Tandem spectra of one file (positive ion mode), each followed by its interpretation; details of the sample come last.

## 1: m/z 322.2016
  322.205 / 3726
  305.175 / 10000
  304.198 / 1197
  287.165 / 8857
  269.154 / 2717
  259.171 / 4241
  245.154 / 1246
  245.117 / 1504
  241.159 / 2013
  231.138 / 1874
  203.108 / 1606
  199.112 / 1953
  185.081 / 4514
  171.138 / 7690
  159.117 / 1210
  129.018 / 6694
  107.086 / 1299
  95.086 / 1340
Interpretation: Likely formula C18H24O4 ([M+NH4]+, ion C18H28NO4+). (p = 0.99). Eluted at 8.8 min.
Peak formulas, by exact mass: m/z 95.086 C7H11+; m/z 107.086 C8H11+; m/z 129.018 C5H5O4+ (loss of C13H23N); m/z 159.117 C12H15+ (loss of C6H13NO4); m/z 171.138 C10H19O2+ (loss of C8H9NO2); m/z 185.081 C9H13O4+ (loss of C9H15N); m/z 203.108 C13H15O2+ (loss of C5H13NO2); m/z 231.138 C15H19O2+ (loss of C3H9NO2); m/z 241.159 C17H21O+ (loss of CH7NO3); m/z 245.117 C15H17O3+ (loss of C3H11NO); m/z 245.154 C16H21O2+ (loss of C2H7NO2); m/z 269.154 C18H21O2+ (loss of 2 H2O + NH3); m/z 287.165 C18H23O3+ (loss of H2O + NH3); m/z 305.175 C18H25O4+ (loss of NH3); m/z 322.205 C18H28NO4+ precursor

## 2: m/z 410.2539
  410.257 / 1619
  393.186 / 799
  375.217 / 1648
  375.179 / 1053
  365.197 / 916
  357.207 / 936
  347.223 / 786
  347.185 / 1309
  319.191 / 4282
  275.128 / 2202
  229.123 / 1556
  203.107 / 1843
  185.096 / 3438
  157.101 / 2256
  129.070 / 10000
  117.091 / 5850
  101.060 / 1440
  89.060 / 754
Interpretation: Likely formula C22H32O6 ([M+NH4]+, ion C22H36NO6+). (p = 0.90). Eluted at 8.8 min.
Peak formulas, by exact mass: m/z 101.060 C5H9O2+; m/z 117.091 C6H13O2+; m/z 129.070 C10H9+; m/z 157.101 C12H13+; m/z 185.096 C13H13O+; m/z 203.107 C13H15O2+; m/z 319.191 C19H27O4+ (loss of C3H9NO2); m/z 347.185 C20H27O5+ (loss of C2H9NO); m/z 347.223 C21H31O4+ (loss of CH5NO2); m/z 357.207 C22H29O4+ (loss of 2 H2O + NH3); m/z 365.197 C20H29O6+ (loss of C2H7N); m/z 375.217 C22H31O5+ (loss of H2O + NH3); m/z 410.257 C22H36NO6+ precursor

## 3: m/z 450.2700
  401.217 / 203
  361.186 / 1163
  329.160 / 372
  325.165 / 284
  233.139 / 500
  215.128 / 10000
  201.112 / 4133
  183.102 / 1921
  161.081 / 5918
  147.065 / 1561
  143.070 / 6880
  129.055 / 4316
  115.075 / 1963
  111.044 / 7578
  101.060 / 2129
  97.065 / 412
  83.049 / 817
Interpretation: Likely formula C21H36O9 ([M+NH4]+, ion C21H40NO9+). (p = 0.98). Eluted at 8.9 min.
Peak formulas, by exact mass: m/z 83.049 C5H7O+; m/z 97.065 C6H9O+; m/z 101.060 C5H9O2+; m/z 111.044 C6H7O2+; m/z 115.075 C6H11O2+; m/z 129.055 C6H9O3+; m/z 143.070 C7H11O3+; m/z 147.065 C6H11O4+; m/z 161.081 C7H13O4+; m/z 183.102 C10H15O3+; m/z 201.112 C10H17O4+; m/z 215.128 C11H19O4+; m/z 233.139 C11H21O5+; m/z 361.186 C17H29O8+ (loss of C4H11NO)

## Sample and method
Source given for the study: environmental samples
Instrument: Q Exactive
Study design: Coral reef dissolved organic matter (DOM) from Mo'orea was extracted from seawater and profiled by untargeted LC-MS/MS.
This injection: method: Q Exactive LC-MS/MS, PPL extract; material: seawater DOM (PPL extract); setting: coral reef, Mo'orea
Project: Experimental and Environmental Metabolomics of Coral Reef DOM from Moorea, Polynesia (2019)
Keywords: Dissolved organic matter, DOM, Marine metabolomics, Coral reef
